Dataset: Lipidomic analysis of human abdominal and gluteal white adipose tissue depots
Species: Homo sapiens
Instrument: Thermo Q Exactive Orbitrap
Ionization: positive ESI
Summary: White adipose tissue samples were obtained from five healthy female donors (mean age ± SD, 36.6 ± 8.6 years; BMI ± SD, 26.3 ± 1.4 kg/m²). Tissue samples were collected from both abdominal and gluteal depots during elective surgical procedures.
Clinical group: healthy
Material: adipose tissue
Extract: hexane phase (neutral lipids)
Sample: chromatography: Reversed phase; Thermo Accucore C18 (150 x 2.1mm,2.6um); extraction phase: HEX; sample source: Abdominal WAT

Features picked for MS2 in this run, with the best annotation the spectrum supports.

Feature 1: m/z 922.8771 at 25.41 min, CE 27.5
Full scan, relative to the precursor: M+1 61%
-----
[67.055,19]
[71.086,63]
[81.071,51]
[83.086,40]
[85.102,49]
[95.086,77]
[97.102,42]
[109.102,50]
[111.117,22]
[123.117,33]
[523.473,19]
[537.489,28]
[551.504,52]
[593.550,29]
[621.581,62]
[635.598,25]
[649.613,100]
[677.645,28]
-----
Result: Lipid: TG 55:0 (C58H112O6, [M+NH4]+).
Assigned peaks: 67.055 C5H7+; 71.086 C5H11+; 81.071 C6H9+; 83.086 C6H11+; 85.102 C6H13+; 95.086 C7H11+; 97.102 C7H13+; 109.102 C8H13+; 111.117 C8H15+; 123.117 C9H15+; 523.473 C33H63O4+; 537.489 C34H65O4+; 551.504 C35H67O4+; 635.598 C41H79O4+; 649.613 C42H81O4+; 677.645 C44H85O4+

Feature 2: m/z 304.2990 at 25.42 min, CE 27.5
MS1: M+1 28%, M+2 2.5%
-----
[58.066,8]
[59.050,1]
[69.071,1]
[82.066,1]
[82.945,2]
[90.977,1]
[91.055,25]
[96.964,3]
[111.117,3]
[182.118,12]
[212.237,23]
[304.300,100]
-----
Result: [M]+ of C21H38N: Benzododecinium, CCCCCCCCCCCC[N+](C)(C)Cc1ccccc1, or an isomer much like it. Confidence 0.99.
Assigned peaks: 58.066 C3H8N+; 91.055 C7H7+; 111.117 C8H15+; 212.237 C14H30N+; 304.300 C21H38N+ precursor
Candidates for C21H38N [M]+, with the chance of each: Benzododecinium, CCCCCCCCCCCC[N+](C)(C)Cc1ccccc1 (0.99); none of these (0.01)

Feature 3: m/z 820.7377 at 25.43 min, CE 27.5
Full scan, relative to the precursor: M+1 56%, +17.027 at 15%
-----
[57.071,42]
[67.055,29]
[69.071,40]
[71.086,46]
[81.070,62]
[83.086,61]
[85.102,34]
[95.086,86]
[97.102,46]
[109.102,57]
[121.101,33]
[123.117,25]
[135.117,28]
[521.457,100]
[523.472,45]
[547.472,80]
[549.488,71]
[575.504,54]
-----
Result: Lipid: TG 48:2 (C51H94O6, [M+NH4]+).
Assigned peaks: 57.071 C4H9+; 67.055 C5H7+; 69.071 C5H9+; 71.086 C5H11+; 81.070 C6H9+; 83.086 C6H11+; 85.102 C6H13+; 95.086 C7H11+; 97.102 C7H13+; 109.102 C8H13+; 123.117 C9H15+; 521.457 C33H61O4+; 547.472 C35H63O4+; 549.488 C35H65O4+; 575.504 C37H67O4+

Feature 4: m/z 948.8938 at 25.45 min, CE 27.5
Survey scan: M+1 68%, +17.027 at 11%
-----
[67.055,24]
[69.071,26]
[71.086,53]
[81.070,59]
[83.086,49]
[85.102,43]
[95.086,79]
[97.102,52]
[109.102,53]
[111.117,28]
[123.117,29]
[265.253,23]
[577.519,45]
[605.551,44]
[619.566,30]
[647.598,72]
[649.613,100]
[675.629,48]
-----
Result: [M+NH4]+ of TG 57:1, C60H114O6 (rule-based lipid annotation).
Assigned peaks: 67.055 C5H7+; 69.071 C5H9+; 71.086 C5H11+; 81.070 C6H9+; 83.086 C6H11+; 85.102 C6H13+; 95.086 C7H11+; 97.102 C7H13+; 109.102 C8H13+; 111.117 C8H15+; 123.117 C9H15+; 265.253 C18H33O+; 577.519 C37H69O4+; 605.551 C39H73O4+; 619.566 C40H75O4+

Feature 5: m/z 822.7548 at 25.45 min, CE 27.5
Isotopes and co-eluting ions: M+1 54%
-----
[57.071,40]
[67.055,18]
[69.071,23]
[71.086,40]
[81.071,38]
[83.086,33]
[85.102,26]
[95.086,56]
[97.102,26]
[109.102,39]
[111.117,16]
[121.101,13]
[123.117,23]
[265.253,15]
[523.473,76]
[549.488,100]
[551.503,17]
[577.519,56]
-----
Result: Lipid: TG 48:1 (C51H96O6, [M+NH4]+).
Assigned peaks: 57.071 C4H9+; 67.055 C5H7+; 69.071 C5H9+; 71.086 C5H11+; 81.071 C6H9+; 83.086 C6H11+; 85.102 C6H13+; 95.086 C7H11+; 97.102 C7H13+; 109.102 C8H13+; 111.117 C8H15+; 123.117 C9H15+; 265.253 C18H33O+; 523.473 C33H63O4+; 549.488 C35H65O4+; 577.519 C37H69O4+

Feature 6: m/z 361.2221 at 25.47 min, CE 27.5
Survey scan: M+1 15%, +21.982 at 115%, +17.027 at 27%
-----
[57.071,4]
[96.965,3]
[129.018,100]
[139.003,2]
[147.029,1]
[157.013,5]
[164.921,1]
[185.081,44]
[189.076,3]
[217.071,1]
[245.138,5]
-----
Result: [M+H]+ of Tributyl citrate (C18H32O7); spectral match. CCCCOC(=O)CC(O)(CC(=O)OCCCC)C(=O)OCCCC. Class: Organic acids and derivatives > Carboxylic acids and derivatives.
Assigned peaks: 57.071 C4H9+ from *CCCC; 129.018 C5H5O4+; 157.013 C6H5O5+; 185.081 C9H13O4+

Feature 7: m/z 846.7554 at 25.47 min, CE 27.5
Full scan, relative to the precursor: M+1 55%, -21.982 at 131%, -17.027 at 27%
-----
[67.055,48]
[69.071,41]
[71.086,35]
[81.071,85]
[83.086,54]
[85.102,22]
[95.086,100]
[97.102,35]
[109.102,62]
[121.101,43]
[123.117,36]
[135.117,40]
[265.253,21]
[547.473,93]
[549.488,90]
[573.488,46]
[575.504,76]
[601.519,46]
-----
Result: C53H100NO6+; most likely C53H96O6 as [M+NH4]+. No structure assigned. Likely class: Glycerolipids. Confidence 0.99.
Assigned peaks: 67.055 C5H7+; 69.071 C5H9+; 71.086 C5H11+; 81.071 C6H9+; 83.086 C6H11+; 85.102 C6H13+; 95.086 C7H11+; 97.102 C7H13+; 109.102 C8H13+; 123.117 C9H15+; 265.253 C18H33O+; 547.473 C35H63O4+; 549.488 C35H65O4+; 575.504 C37H67O4+; 601.519 C39H69O4+

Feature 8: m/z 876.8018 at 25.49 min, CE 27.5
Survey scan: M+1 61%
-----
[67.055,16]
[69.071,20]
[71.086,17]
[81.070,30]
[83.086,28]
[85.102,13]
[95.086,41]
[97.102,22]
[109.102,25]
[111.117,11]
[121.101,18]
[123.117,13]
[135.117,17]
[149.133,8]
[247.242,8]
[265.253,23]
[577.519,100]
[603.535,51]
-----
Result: [M+NH4]+ of TG 52:2, C55H102O6 (rule-based lipid annotation). Sum composition; the individual chains are not resolved.
Assigned peaks: 67.055 C5H7+; 69.071 C5H9+; 71.086 C5H11+; 81.070 C6H9+; 83.086 C6H11+; 85.102 C6H13+; 95.086 C7H11+; 97.102 C7H13+; 109.102 C8H13+; 111.117 C8H15+; 123.117 C9H15+; 149.133 C11H17+; 247.242 C18H31+; 265.253 C18H33O+; 577.519 C37H69O4+; 603.535 C39H71O4+

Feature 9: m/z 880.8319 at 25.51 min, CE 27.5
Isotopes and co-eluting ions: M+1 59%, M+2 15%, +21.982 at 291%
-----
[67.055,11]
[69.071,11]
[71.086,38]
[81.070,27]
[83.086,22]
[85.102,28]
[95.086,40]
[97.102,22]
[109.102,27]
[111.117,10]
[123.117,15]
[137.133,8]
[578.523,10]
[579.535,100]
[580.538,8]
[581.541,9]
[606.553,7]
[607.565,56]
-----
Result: Lipid: TG 52:0 (C55H106O6, [M+NH4]+).
Assigned peaks: 67.055 C5H7+; 69.071 C5H9+; 71.086 C5H11+; 81.070 C6H9+; 83.086 C6H11+; 85.102 C6H13+; 95.086 C7H11+; 97.102 C7H13+; 109.102 C8H13+; 111.117 C8H15+; 123.117 C9H15+; 137.133 C10H17+

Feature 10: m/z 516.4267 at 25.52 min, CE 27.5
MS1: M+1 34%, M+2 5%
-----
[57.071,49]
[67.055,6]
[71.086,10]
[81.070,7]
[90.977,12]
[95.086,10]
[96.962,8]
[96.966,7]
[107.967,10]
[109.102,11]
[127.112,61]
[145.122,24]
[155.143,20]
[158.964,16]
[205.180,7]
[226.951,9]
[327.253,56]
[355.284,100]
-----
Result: C29H58NO6+; most likely C29H54O6 as [M+NH4]+. No structure assigned. Likely class: Glycerolipids. Confidence 0.99.
Assigned peaks: 57.071 C4H9+; 67.055 C5H7+; 71.086 C5H11+; 81.070 C6H9+; 95.086 C7H11+; 109.102 C8H13+; 127.112 C8H15O+; 145.122 C8H17O2+; 155.143 C10H19O+; 205.180 C11H25O3+; 355.284 C21H39O4+

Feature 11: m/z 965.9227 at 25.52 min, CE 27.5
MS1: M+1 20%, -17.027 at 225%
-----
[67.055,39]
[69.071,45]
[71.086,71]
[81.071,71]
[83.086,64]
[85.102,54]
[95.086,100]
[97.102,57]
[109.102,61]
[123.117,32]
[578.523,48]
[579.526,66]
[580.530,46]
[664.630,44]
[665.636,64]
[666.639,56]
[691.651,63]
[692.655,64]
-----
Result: Composition C60H121N2O6+; not identified further. This ion alone may not settle the call. Confidence 0.92.
Assigned peaks: 67.055 C5H7+; 69.071 C5H9+; 71.086 C5H11+; 81.071 C6H9+; 83.086 C6H11+; 85.102 C6H13+; 95.086 C7H11+; 97.102 C7H13+; 109.102 C8H13+; 123.117 C9H15+

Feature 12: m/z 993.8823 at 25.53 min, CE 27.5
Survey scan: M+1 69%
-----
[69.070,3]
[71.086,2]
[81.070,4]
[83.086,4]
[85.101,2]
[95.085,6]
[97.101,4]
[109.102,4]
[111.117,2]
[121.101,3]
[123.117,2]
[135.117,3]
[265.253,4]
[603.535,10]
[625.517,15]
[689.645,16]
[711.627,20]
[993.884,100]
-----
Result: C63H118NaO6+; most likely C63H118O6 as [M+Na]+. No structure assigned. Likely class: Glycerolipids. Confidence 0.96.
Assigned peaks: 69.070 C5H9+; 71.086 C5H11+; 81.070 C6H9+; 83.086 C6H11+; 85.101 C6H13+; 95.085 C7H11+; 97.101 C7H13+; 109.102 C8H13+; 111.117 C8H15+; 123.117 C9H15+; 265.253 C18H33O+; 625.517 C39H70NaO4+; 711.627 C45H84NaO4+; 993.884 C63H118NaO6+ precursor

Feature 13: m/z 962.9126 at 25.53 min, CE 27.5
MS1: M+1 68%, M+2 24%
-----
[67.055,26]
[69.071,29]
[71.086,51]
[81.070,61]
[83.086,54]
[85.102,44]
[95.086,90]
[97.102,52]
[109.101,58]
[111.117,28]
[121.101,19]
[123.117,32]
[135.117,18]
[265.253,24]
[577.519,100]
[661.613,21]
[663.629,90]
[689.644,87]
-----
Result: [M+NH4]+ of TG 58:1, C61H116O6 (rule-based lipid annotation).
Assigned peaks: 67.055 C5H7+; 69.071 C5H9+; 71.086 C5H11+; 81.070 C6H9+; 83.086 C6H11+; 85.102 C6H13+; 95.086 C7H11+; 97.102 C7H13+; 109.101 C8H13+; 111.117 C8H15+; 123.117 C9H15+; 577.519 C37H69O4+

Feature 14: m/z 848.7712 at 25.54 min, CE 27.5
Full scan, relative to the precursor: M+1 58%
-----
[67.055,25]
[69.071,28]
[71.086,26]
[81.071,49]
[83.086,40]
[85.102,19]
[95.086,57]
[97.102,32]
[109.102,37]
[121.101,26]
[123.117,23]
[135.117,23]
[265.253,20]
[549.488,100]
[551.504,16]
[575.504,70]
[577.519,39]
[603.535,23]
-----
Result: Level 3: TG 50:2 | C53H98O6 | [M+NH4]+.
Assigned peaks: 67.055 C5H7+; 69.071 C5H9+; 71.086 C5H11+; 81.071 C6H9+; 83.086 C6H11+; 85.102 C6H13+; 95.086 C7H11+; 97.102 C7H13+; 109.102 C8H13+; 123.117 C9H15+; 265.253 C18H33O+; 549.488 C35H65O4+; 551.504 C35H67O4+; 575.504 C37H67O4+; 577.519 C37H69O4+; 603.535 C39H71O4+

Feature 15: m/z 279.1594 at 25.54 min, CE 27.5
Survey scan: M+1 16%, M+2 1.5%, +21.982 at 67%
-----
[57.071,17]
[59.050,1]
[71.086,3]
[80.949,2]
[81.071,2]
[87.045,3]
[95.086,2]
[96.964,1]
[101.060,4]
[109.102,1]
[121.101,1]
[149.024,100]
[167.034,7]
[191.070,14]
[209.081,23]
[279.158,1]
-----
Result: C16H23O4+; most likely C16H22O4 as [M+H]+. No structure assigned. Confidence 0.97.
Assigned peaks: 57.071 C4H9+; 149.024 C8H5O3+; 167.034 C8H7O4+; 191.070 C11H11O3+; 209.081 C11H13O4+; 279.158 C16H23O4+ precursor
Candidates for C16H22O4 [M+H]+, with the chance of each: 2-O-pentan-2-yl 1-O-propyl benzene-1,2-dicarboxylate, CCCOC(=O)c1ccccc1C(=O)OC(C)CCC (0.06); Dibutyl phthalate, CCCCOC(=O)c1ccccc1C(=O)OCCCC (0.04); Diisobutyl phthalate, CC(C)COC(=O)c1ccccc1C(=O)OCC(C)C (0.03); none of these (0.87)

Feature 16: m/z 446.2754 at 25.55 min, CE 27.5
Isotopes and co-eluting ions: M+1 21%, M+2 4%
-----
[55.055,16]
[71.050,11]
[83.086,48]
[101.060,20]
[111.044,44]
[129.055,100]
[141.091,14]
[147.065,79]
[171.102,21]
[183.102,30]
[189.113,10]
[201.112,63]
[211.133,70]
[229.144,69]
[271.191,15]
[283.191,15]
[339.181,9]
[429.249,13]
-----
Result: C22H40NO8+; most likely C22H36O8 as [M+NH4]+. No structure assigned. Confidence 0.92.
Assigned peaks: 55.055 C4H7+; 71.050 C4H7O+; 83.086 C6H11+; 101.060 C5H9O2+; 111.044 C6H7O2+; 129.055 C6H9O3+; 141.091 C8H13O2+; 147.065 C6H11O4+; 171.102 C9H15O3+; 183.102 C10H15O3+; 189.113 C9H17O4+; 201.112 C10H17O4+; 211.133 C12H19O3+; 229.144 C12H21O4+; 271.191 C15H27O4+; 283.191 C16H27O4+; 429.249 C22H37O8+
Candidates for C22H36O8 [M+NH4]+, with the chance of each: O=C1CCCCC(=O)OCCCCOC(=O)CCCCC(=O)OCCCCCCO1 (in silico) (0.09); CC1(C)COC(=O)CCCCC(=O)OCC(C)(C)COC(=O)CCCCC(=O)OC1 (0.04); O=C1CCCCCCC(=O)OCCCCOC(=O)CCCCC(=O)OCCCCO1 (in silico) (0.03); none of these (0.84)

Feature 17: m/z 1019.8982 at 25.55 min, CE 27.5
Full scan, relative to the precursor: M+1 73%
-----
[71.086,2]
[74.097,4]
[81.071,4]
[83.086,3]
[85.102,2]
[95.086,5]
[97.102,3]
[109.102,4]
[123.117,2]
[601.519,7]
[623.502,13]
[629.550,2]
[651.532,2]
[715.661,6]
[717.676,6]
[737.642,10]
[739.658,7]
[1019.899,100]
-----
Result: Ion formula probably C65H120NaO6+.
Assigned peaks: 71.086 C5H11+; 81.071 C6H9+; 83.086 C6H11+; 85.102 C6H13+; 95.086 C7H11+; 97.102 C7H13+; 109.102 C8H13+; 123.117 C9H15+; 623.502 C39H68NaO4+; 629.550 C39H74NaO4+; 1019.899 C65H120NaO6+ precursor

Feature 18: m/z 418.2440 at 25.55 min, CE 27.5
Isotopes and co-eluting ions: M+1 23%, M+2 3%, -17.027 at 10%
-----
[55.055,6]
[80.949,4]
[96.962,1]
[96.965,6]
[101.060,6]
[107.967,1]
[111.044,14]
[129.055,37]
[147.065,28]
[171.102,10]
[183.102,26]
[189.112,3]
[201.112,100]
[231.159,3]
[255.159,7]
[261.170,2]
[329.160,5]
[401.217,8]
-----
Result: Composition C20H36NO8+; not identified further. Confidence 1.00.
Assigned peaks: 55.055 C4H7+; 101.060 C5H9O2+; 111.044 C6H7O2+; 129.055 C6H9O3+; 147.065 C6H11O4+; 171.102 C9H15O3+; 183.102 C10H15O3+; 201.112 C10H17O4+; 255.159 C14H23O4+; 329.160 C16H25O7+; 401.217 C20H33O8+

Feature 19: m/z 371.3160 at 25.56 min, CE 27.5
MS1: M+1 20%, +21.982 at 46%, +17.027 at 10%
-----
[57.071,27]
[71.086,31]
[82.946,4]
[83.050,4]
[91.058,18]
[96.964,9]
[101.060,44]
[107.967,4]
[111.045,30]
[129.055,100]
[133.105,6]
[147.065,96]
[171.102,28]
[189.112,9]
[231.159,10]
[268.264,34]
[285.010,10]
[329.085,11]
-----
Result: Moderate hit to Di(2-ethylhexyl) adipate, C(CCCC(=O)OCC(CC)CCCC)C(=O)OCC(CC)CCCC; C22H42O4 as [M+H]+. The formula is firmer than the structure.
Assigned peaks: 57.071 C4H9+; 71.086 C5H11+; 101.060 C5H9O2+; 111.045 C6H7O2+; 129.055 C6H9O3+; 147.065 C6H11O4+

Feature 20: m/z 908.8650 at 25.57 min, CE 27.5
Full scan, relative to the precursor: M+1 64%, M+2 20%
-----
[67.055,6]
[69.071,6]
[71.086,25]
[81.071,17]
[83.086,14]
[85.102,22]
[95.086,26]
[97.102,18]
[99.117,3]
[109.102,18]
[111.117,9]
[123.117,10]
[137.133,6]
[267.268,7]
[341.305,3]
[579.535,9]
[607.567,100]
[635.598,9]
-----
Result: [M+NH4]+ of TG 54:0, C57H110O6 (rule-based lipid annotation).
Assigned peaks: 67.055 C5H7+; 69.071 C5H9+; 71.086 C5H11+; 81.071 C6H9+; 83.086 C6H11+; 85.102 C6H13+; 95.086 C7H11+; 97.102 C7H13+; 109.102 C8H13+; 111.117 C8H15+; 123.117 C9H15+; 137.133 C10H17+; 267.268 C18H35O+; 579.535 C37H71O4+; 607.567 C39H75O4+

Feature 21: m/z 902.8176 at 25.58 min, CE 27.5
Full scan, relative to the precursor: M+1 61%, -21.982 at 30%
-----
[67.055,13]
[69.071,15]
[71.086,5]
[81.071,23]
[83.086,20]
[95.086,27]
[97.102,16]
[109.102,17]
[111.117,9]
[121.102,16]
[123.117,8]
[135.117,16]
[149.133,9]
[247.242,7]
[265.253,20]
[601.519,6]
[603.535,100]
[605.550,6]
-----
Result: Level 3: TG 54:3 | C57H104O6 | [M+NH4]+.
Assigned peaks: 67.055 C5H7+; 69.071 C5H9+; 71.086 C5H11+; 81.071 C6H9+; 83.086 C6H11+; 95.086 C7H11+; 97.102 C7H13+; 109.102 C8H13+; 111.117 C8H15+; 123.117 C9H15+; 149.133 C11H17+; 247.242 C18H31+; 265.253 C18H33O+; 601.519 C39H69O4+; 603.535 C39H71O4+

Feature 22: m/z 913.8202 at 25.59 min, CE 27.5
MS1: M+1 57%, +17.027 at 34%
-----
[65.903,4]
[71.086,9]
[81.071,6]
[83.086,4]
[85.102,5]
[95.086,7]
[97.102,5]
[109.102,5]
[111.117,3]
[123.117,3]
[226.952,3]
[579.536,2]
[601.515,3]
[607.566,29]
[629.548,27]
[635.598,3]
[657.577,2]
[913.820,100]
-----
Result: Ion formula probably C57H110NaO6+.
Assigned peaks: 71.086 C5H11+; 81.071 C6H9+; 83.086 C6H11+; 85.102 C6H13+; 95.086 C7H11+; 97.102 C7H13+; 109.102 C8H13+; 111.117 C8H15+; 123.117 C9H15+; 629.548 C39H74NaO4+; 913.820 C57H110NaO6+ precursor

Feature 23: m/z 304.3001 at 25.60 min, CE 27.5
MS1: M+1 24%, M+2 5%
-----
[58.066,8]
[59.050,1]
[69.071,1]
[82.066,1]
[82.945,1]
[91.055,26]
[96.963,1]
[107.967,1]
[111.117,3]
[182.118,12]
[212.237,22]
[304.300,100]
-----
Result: [M]+ of C21H38N: Benzododecinium, CCCCCCCCCCCC[N+](C)(C)Cc1ccccc1, or an isomer much like it. Likely class: Benzene and substituted derivatives. Confidence 0.99.
Assigned peaks: 58.066 C3H8N+; 91.055 C7H7+; 111.117 C8H15+; 212.237 C14H30N+; 304.300 C21H38N+ precursor
Candidates for C21H38N [M]+, with the chance of each: Benzododecinium, CCCCCCCCCCCC[N+](C)(C)Cc1ccccc1 (0.99); none of these (0.01)

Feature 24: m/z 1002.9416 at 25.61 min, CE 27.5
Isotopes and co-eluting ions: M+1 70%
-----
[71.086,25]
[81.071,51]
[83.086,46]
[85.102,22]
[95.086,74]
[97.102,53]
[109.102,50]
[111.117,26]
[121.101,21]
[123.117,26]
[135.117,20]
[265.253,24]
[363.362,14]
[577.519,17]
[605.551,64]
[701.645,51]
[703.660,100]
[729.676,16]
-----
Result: Lipid: TG 61:2 (C64H120O6, [M+NH4]+). Only the total of carbons and double bonds is known.
Assigned peaks: 71.086 C5H11+; 81.071 C6H9+; 83.086 C6H11+; 85.102 C6H13+; 95.086 C7H11+; 97.102 C7H13+; 109.102 C8H13+; 111.117 C8H15+; 123.117 C9H15+; 605.551 C39H73O4+

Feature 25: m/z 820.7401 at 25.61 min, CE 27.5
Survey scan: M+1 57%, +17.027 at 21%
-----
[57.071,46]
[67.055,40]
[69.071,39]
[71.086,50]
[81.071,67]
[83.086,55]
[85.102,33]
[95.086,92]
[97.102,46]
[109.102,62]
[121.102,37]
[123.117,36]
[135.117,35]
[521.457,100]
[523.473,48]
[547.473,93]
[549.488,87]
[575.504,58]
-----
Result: Lipid: TG 48:2 (C51H94O6, [M+NH4]+).
Assigned peaks: 57.071 C4H9+; 67.055 C5H7+; 69.071 C5H9+; 71.086 C5H11+; 81.071 C6H9+; 83.086 C6H11+; 85.102 C6H13+; 95.086 C7H11+; 97.102 C7H13+; 109.102 C8H13+; 123.117 C9H15+; 521.457 C33H61O4+; 523.473 C33H63O4+; 547.473 C35H63O4+; 549.488 C35H65O4+; 575.504 C37H67O4+

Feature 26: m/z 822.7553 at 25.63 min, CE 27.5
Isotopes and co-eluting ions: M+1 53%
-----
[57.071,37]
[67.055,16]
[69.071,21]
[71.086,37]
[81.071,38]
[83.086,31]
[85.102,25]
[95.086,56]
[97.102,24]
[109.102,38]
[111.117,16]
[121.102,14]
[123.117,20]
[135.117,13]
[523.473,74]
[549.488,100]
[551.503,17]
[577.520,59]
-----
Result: [M+NH4]+ of TG 48:1, C51H96O6 (rule-based lipid annotation).
Assigned peaks: 57.071 C4H9+; 67.055 C5H7+; 69.071 C5H9+; 71.086 C5H11+; 81.071 C6H9+; 83.086 C6H11+; 85.102 C6H13+; 95.086 C7H11+; 97.102 C7H13+; 109.102 C8H13+; 111.117 C8H15+; 123.117 C9H15+; 523.473 C33H63O4+; 549.488 C35H65O4+; 577.520 C37H69O4+

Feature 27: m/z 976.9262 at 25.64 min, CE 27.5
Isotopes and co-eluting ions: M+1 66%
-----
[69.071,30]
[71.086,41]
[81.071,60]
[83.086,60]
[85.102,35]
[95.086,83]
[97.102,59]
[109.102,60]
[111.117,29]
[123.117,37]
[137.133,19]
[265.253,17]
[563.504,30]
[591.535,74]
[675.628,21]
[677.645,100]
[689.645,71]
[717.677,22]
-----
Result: Lipid: TG 59:1 (C62H118O6, [M+NH4]+). Only the total of carbons and double bonds is known.
Assigned peaks: 69.071 C5H9+; 71.086 C5H11+; 81.071 C6H9+; 83.086 C6H11+; 85.102 C6H13+; 95.086 C7H11+; 97.102 C7H13+; 109.102 C8H13+; 111.117 C8H15+; 123.117 C9H15+; 137.133 C10H17+; 563.504 C36H67O4+; 591.535 C38H71O4+; 689.645 C45H85O4+; 717.677 C47H89O4+

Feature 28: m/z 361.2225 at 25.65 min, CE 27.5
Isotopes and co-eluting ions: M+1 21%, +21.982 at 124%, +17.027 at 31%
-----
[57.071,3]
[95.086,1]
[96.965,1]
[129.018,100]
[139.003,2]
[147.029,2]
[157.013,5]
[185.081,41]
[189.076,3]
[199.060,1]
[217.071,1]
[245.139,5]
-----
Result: Tributyl citrate, C18H32O7, [M+H]+, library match (level 2). SMILES CCCCOC(=O)CC(O)(CC(=O)OCCCC)C(=O)OCCCC. Class: Organic acids and derivatives / Carboxylic acids and derivatives.
Assigned peaks: 57.071 C4H9+ from *CCCC; 129.018 C5H5O4+; 157.013 C6H5O5+; 185.081 C9H13O4+

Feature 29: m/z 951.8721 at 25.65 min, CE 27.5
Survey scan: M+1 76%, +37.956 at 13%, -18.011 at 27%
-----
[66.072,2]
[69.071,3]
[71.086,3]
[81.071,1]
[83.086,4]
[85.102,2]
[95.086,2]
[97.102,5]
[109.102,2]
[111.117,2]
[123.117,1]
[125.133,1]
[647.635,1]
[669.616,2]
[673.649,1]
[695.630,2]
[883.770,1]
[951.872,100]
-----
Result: Ion formula probably C61H116NaO5+.
Assigned peaks: 69.071 C5H9+; 71.086 C5H11+; 81.071 C6H9+; 83.086 C6H11+; 85.102 C6H13+; 95.086 C7H11+; 97.102 C7H13+; 109.102 C8H13+; 111.117 C8H15+; 123.117 C9H15+; 125.133 C9H17+; 673.649 C43H86NaO3+; 951.872 C61H116NaO5+ precursor
